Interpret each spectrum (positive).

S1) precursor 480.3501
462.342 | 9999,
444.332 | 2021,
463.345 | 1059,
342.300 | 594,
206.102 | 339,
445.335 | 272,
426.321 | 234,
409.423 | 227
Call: C24H50NO8+; most likely C24H49NO8 as [M+H]+. No structure assigned. Estimated probability 0.73. Observed at 262 s.
Chance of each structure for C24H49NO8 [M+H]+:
CCCCCCCCCCCCCCC(O)C(O)C(N)C(O)C1OC(CO)C(O)C(O)C1O 0.16
CCCCCCCCCCCCCCCC(O)C(N)C(O)C1(O)OC(CO)C(O)C(O)C1O 0.05
CCCCCCCCCCCCCCC(O)C(O)C(N)COC(O)C(O)=C(O)C(O)CCO 0.05
none of these 0.74
Fragment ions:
342.300 = C20H40NO3+
444.332 = C24H46NO6+ (loss of 2 H2O)
462.342 = C24H48NO7+ (loss of H2O)

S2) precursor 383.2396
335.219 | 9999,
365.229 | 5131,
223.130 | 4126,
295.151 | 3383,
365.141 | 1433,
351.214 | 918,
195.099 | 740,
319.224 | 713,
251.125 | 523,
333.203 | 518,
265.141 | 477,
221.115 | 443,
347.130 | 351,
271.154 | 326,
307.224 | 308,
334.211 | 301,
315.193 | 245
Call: C19H36NaO6+; most likely C19H36O6 as [M+Na]+. No structure assigned. Estimated probability 0.93. Observed at 239 s.
Fragment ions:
195.099 = C9H16NaO3+
221.115 = C11H18NaO3+
223.130 = C11H20NaO3+
251.125 = C12H20NaO4+
265.141 = C13H22NaO4+
295.151 = C14H24NaO5+ (loss of C5H12O)
319.224 = C18H32NaO3+ (loss of CH2O2 + H2O)
335.219 = C18H32NaO4+ (loss of CH4O2)
351.214 = C18H32NaO5+ (loss of CH4O)
365.229 = C19H34NaO5+ (loss of H2O)

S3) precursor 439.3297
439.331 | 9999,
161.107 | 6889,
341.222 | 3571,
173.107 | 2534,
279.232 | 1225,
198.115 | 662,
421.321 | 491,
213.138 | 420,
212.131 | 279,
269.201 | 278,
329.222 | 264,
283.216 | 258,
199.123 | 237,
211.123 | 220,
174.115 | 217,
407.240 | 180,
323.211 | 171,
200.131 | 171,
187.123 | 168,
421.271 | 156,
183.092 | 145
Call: Ion formula C28H43N2O2+; adduct and structure open. Estimated probability 1.00. Observed at 269 s.
Fragment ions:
161.107 = C10H13N2+
173.107 = C11H13N2+
213.138 = C14H17N2+
269.201 = C18H25N2+
279.232 = C18H31O2+
341.222 = C21H29N2O2+ (loss of C7H14)
421.321 = C28H41N2O+ (loss of H2O)
439.331 = C28H43N2O2+ precursor

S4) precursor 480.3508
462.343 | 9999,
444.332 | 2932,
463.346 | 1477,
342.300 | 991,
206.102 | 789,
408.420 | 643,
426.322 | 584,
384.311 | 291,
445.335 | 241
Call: C24H50NO8+; most likely C24H49NO8 as [M+H]+. No structure assigned. Estimated probability 0.73. Observed at 261 s.
Chance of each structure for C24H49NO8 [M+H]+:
CCCCCCCCCCCCCCC(O)C(O)C(N)C(O)C1OC(CO)C(O)C(O)C1O 0.16
CCCCCCCCCCCCCCCC(O)C(N)C(O)C1(O)OC(CO)C(O)C(O)C1O 0.05
CCCCCCCCCCCCCCC(O)C(O)C(N)COC(O)C(O)=C(O)C(O)CCO 0.05
none of these 0.74
Fragment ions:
206.102 = C8H16NO5+
342.300 = C20H40NO3+
426.322 = C24H44NO5+ (loss of 3 H2O)
444.332 = C24H46NO6+ (loss of 2 H2O)
462.343 = C24H48NO7+ (loss of H2O)

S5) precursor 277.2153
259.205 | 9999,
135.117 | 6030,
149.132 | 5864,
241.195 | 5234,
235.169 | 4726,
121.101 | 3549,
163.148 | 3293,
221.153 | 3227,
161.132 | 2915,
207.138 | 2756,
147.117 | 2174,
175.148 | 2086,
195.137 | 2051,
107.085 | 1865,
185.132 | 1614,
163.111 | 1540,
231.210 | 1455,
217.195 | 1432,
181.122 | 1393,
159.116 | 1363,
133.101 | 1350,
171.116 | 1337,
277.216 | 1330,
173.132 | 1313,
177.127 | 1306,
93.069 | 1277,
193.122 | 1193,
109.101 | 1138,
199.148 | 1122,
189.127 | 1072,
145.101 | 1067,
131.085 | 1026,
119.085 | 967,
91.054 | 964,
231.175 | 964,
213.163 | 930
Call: Ion formula C18H29O2+; adduct and structure open. Estimated probability 1.00. Observed at 250 s.
Fragment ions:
91.054 = C7H7+
93.069 = C7H9+
107.085 = C8H11+
109.101 = C8H13+
119.085 = C9H11+
121.101 = C9H13+
131.085 = C10H11+
133.101 = C10H13+
135.117 = C10H15+
145.101 = C11H13+
147.117 = C11H15+
149.132 = C11H17+
159.116 = C12H15+
161.132 = C12H17+
163.111 = C11H15O+
163.148 = C12H19+
173.132 = C13H17+
175.148 = C13H19+
177.127 = C12H17O+
181.122 = C11H17O2+ (loss of C7H12)
189.127 = C13H17O+ (loss of C5H12O)
193.122 = C12H17O2+ (loss of C6H12)
195.137 = C12H19O2+ (loss of C6H10)
199.148 = C15H19+ (loss of C3H10O2)
207.138 = C13H19O2+ (loss of C5H10)
213.163 = C16H21+ (loss of C2H8O2)
217.195 = C16H25+ (loss of C2H4O2)
221.153 = C14H21O2+ (loss of C4H8)
231.175 = C16H23O+ (loss of C2H6O)
231.210 = C17H27+ (loss of CH2O2)
235.169 = C15H23O2+ (loss of C3H6)
241.195 = C18H25+ (loss of 2 H2O)
259.205 = C18H27O+ (loss of H2O)
277.216 = C18H29O2+ precursor

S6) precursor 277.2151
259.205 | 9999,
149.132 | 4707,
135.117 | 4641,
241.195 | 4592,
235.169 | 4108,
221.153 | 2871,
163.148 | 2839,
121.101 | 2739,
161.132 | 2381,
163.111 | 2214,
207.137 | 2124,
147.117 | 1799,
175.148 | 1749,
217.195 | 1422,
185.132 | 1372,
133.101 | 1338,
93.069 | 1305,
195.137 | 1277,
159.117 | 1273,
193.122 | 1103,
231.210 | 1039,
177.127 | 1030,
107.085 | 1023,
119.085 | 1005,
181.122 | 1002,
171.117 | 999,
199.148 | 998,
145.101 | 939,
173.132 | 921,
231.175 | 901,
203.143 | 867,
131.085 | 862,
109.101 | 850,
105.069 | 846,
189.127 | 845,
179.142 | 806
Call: Ion formula C18H29O2+; adduct and structure open. Likely class: Fatty Acyls. Estimated probability 1.00. Observed at 251 s.
Fragment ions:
93.069 = C7H9+
105.069 = C8H9+
107.085 = C8H11+
109.101 = C8H13+
119.085 = C9H11+
121.101 = C9H13+
131.085 = C10H11+
133.101 = C10H13+
135.117 = C10H15+
145.101 = C11H13+
147.117 = C11H15+
149.132 = C11H17+
159.117 = C12H15+
161.132 = C12H17+
163.111 = C11H15O+
163.148 = C12H19+
173.132 = C13H17+
175.148 = C13H19+
177.127 = C12H17O+
179.142 = C12H19O+ (loss of C6H10O)
181.122 = C11H17O2+ (loss of C7H12)
189.127 = C13H17O+ (loss of C5H12O)
193.122 = C12H17O2+ (loss of C6H12)
195.137 = C12H19O2+ (loss of C6H10)
199.148 = C15H19+ (loss of C3H10O2)
203.143 = C14H19O+ (loss of C4H10O)
207.137 = C13H19O2+ (loss of C5H10)
217.195 = C16H25+ (loss of C2H4O2)
221.153 = C14H21O2+ (loss of C4H8)
231.175 = C16H23O+ (loss of C2H6O)
231.210 = C17H27+ (loss of CH2O2)
235.169 = C15H23O2+ (loss of C3H6)
241.195 = C18H25+ (loss of 2 H2O)
259.205 = C18H27O+ (loss of H2O)

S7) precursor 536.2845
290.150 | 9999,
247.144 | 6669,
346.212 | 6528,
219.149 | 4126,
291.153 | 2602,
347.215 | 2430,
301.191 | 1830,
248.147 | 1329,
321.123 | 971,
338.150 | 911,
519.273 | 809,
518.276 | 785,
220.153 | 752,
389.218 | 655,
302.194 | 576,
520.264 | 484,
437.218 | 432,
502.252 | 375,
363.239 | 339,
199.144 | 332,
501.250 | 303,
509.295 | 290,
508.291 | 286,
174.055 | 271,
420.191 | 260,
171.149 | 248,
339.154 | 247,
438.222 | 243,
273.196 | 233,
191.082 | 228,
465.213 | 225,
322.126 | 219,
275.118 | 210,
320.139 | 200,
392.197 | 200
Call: C29H38N5O5+; most likely C29H37N5O5 as [M+H]+. No structure assigned. Estimated probability 0.99. Observed at 251 s.
Fragment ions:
219.149 = C13H19N2O+
247.144 = C14H19N2O2+
290.150 = C15H20N3O3+
301.191 = C18H25N2O2+
321.123 = C19H17N2O3+
338.150 = C19H20N3O3+
346.212 = C19H28N3O3+
389.218 = C20H29N4O4+
437.218 = C24H29N4O4+ (loss of C5H9NO)
518.276 = C29H36N5O4+ (loss of H2O)

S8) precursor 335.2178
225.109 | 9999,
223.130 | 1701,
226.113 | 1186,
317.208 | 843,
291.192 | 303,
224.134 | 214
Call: C18H32NaO4+; most likely C18H32O4 as [M+Na]+. No structure assigned. Estimated probability 0.97. Observed at 251 s.
Fragment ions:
223.130 = C11H20NaO3+
225.109 = C10H18NaO4+
317.208 = C18H30NaO3+ (loss of H2O)

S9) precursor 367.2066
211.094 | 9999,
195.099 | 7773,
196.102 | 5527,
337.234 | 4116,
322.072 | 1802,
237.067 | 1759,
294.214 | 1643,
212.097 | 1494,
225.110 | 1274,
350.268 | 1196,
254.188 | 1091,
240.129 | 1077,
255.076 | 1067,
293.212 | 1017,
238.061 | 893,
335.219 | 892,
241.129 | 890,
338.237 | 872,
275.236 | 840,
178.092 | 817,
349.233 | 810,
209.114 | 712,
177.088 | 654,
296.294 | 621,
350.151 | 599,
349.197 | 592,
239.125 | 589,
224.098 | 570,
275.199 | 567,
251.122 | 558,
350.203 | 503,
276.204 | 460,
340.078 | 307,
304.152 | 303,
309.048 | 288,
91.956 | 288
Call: Unknown. Observed at 260 s.

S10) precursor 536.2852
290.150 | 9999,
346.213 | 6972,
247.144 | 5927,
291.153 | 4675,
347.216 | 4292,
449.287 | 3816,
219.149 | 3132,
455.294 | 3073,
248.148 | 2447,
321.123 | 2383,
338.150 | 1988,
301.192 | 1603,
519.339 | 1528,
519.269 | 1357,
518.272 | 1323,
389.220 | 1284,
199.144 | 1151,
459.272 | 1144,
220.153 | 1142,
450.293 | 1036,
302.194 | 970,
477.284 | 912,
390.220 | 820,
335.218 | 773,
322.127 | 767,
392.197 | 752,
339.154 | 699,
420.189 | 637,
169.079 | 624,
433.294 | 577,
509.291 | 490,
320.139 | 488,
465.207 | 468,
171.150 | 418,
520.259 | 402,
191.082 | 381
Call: C29H38N5O5+; most likely C29H37N5O5 as [M+H]+. No structure assigned. Estimated probability 0.97. Observed at 252 s.
Fragment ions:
199.144 = C10H19N2O2+
219.149 = C13H19N2O+
247.144 = C14H19N2O2+
290.150 = C15H20N3O3+
320.139 = C19H18N3O2+
321.123 = C19H17N2O3+
338.150 = C19H20N3O3+
346.213 = C19H28N3O3+
392.197 = C23H26N3O3+

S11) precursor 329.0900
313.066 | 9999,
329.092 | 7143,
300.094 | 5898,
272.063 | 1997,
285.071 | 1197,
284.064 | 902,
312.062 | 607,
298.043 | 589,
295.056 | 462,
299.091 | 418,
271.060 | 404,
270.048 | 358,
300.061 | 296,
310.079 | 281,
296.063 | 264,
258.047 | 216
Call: No confident match or formula. Observed at 244 s.

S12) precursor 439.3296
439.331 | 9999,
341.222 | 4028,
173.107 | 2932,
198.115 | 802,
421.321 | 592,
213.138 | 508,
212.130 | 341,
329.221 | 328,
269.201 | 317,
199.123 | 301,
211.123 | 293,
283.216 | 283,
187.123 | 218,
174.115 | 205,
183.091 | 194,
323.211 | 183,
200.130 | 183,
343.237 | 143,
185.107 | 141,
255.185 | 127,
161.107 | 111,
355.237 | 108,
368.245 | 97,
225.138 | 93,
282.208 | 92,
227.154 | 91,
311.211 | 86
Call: Ion formula C28H43N2O2+; adduct and structure open. Estimated probability 1.00. Observed at 271 s.
Fragment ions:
173.107 = C11H13N2+
183.091 = C12H11N2+
187.123 = C12H15N2+
198.115 = C13H14N2+•
199.123 = C13H15N2+
211.123 = C14H15N2+
213.138 = C14H17N2+
269.201 = C18H25N2+
283.216 = C19H27N2+
323.211 = C21H27N2O+
329.221 = C20H29N2O2+
341.222 = C21H29N2O2+ (loss of C7H14)
421.321 = C28H41N2O+ (loss of H2O)
439.331 = C28H43N2O2+ precursor

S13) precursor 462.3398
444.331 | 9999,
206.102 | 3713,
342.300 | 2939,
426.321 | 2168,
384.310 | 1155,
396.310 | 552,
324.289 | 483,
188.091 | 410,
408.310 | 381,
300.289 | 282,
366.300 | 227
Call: Ion formula C24H48NO7+; adduct and structure open. Estimated probability 0.99. Observed at 262 s.
Fragment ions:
188.091 = C8H14NO4+
206.102 = C8H16NO5+
324.289 = C20H38NO2+
342.300 = C20H40NO3+
384.310 = C22H42NO4+ (loss of C2H6O3)
396.310 = C23H42NO4+ (loss of CH6O3)
426.321 = C24H44NO5+ (loss of 2 H2O)
444.331 = C24H46NO6+ (loss of H2O)

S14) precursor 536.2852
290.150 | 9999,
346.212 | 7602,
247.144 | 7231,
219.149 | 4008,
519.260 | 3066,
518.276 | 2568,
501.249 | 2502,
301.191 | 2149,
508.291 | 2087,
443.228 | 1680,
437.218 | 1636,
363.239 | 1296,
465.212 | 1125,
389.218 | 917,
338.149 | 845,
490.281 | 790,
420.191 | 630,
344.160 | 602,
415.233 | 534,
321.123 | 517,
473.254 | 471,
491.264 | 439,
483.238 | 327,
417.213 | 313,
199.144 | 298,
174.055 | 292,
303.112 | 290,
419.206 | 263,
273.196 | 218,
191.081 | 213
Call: C29H38N5O5+; most likely C29H37N5O5 as [M+H]+. No structure assigned. Estimated probability 0.99. Observed at 252 s.
Fragment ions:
219.149 = C13H19N2O+
247.144 = C14H19N2O2+
290.150 = C15H20N3O3+
301.191 = C18H25N2O2+
321.123 = C19H17N2O3+
338.149 = C19H20N3O3+
344.160 = C18H22N3O4+
346.212 = C19H28N3O3+
363.239 = C19H31N4O3+
389.218 = C20H29N4O4+
415.233 = C22H31N4O4+
420.191 = C24H26N3O4+
437.218 = C24H29N4O4+ (loss of C5H9NO)
443.228 = C23H31N4O5+ (loss of C6H7N)
465.212 = C25H29N4O5+ (loss of C4H9N)
473.254 = C28H33N4O3+ (loss of CH5NO2)
490.281 = C28H36N5O3+ (loss of CH2O2)
491.264 = C28H35N4O4+ (loss of CH3NO)
501.249 = C29H33N4O4+ (loss of H2O + NH3)
508.291 = C28H38N5O4+ (loss of CO)
518.276 = C29H36N5O4+ (loss of H2O)
519.260 = C29H35N4O5+ (loss of NH3)

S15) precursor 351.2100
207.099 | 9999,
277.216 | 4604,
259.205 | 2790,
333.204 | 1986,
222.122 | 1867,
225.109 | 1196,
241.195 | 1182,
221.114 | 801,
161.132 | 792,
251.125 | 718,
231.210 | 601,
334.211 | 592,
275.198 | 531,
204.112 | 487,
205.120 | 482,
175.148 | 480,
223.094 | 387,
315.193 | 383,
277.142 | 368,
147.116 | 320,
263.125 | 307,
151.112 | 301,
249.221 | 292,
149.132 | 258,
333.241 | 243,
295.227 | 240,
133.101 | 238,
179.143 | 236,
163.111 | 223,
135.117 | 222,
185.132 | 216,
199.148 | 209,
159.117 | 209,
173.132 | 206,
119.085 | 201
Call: Unassigned. Observed at 246 s.

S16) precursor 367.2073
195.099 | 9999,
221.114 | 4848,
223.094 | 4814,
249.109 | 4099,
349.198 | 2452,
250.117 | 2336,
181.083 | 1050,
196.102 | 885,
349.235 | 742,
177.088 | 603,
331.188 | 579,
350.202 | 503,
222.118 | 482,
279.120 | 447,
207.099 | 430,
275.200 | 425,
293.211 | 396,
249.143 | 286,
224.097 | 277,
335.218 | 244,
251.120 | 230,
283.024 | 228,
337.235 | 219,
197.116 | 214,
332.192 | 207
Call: Ion formula C18H32NaO6+; adduct and structure open. Estimated probability 0.99. Observed at 228 s.
Fragment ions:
177.088 = C9H14NaO2+
181.083 = C8H14NaO3+
195.099 = C9H16NaO3+
207.099 = C10H16NaO3+
221.114 = C11H18NaO3+
223.094 = C10H16NaO4+
249.109 = C12H18NaO4+
275.200 = C18H27O2+ (loss of H5NaO4)
279.120 = C13H20NaO5+ (loss of C5H12O)
349.198 = C18H30NaO5+ (loss of H2O)

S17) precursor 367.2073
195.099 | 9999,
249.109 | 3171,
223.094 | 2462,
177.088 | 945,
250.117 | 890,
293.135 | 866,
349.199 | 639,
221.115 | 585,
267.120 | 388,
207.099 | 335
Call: Ion formula C18H32NaO6+; adduct and structure open. Estimated probability 0.99. Observed at 243 s.
Fragment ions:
177.088 = C9H14NaO2+
195.099 = C9H16NaO3+
221.115 = C11H18NaO3+
223.094 = C10H16NaO4+
249.109 = C12H18NaO4+
293.135 = C14H22NaO5+ (loss of C4H10O)
349.199 = C18H30NaO5+ (loss of H2O)

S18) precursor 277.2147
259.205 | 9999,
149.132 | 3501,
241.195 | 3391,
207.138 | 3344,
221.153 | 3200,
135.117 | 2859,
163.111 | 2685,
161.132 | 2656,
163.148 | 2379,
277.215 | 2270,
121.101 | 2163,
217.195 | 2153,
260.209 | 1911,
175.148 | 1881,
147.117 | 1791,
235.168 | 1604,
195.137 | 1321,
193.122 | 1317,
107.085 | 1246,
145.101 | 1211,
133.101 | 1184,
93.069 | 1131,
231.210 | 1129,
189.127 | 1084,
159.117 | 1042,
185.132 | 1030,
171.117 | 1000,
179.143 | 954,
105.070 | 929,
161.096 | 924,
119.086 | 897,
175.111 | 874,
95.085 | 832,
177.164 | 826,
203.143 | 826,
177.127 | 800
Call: C18H29O2+; most likely C18H28O2 as [M+H]+. No structure assigned. Estimated probability 0.86. Observed at 258 s.
Fragment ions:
93.069 = C7H9+
95.085 = C7H11+
105.070 = C8H9+
107.085 = C8H11+
119.086 = C9H11+
121.101 = C9H13+
133.101 = C10H13+
135.117 = C10H15+
145.101 = C11H13+
147.117 = C11H15+
149.132 = C11H17+
159.117 = C12H15+
161.096 = C11H13O+
161.132 = C12H17+
163.111 = C11H15O+
163.148 = C12H19+
175.111 = C12H15O+
175.148 = C13H19+
177.127 = C12H17O+
177.164 = C13H21+
179.143 = C12H19O+ (loss of C6H10O)
189.127 = C13H17O+ (loss of C5H12O)
193.122 = C12H17O2+ (loss of C6H12)
195.137 = C12H19O2+ (loss of C6H10)
203.143 = C14H19O+ (loss of C4H10O)
207.138 = C13H19O2+ (loss of C5H10)
217.195 = C16H25+ (loss of C2H4O2)
221.153 = C14H21O2+ (loss of C4H8)
231.210 = C17H27+ (loss of CH2O2)
235.168 = C15H23O2+ (loss of C3H6)
241.195 = C18H25+ (loss of 2 H2O)
259.205 = C18H27O+ (loss of H2O)
277.215 = C18H29O2+ precursor

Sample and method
Sample origin: Aspergillus sp. 3G and Phellinus noxius
Instrument: LTQ Orbitrap Elite
Preparation in this study: Coculture extract analysed by LC-MS/MS on an LTQ Orbitrap Elite in positive mode.
Method: positive mode, LTQ Orbitrap Elite
Strain: 3G
Treatment: co-culture with Phellinus noxius
Study: Aspergillus 3G cocultured with Phellinus noxius
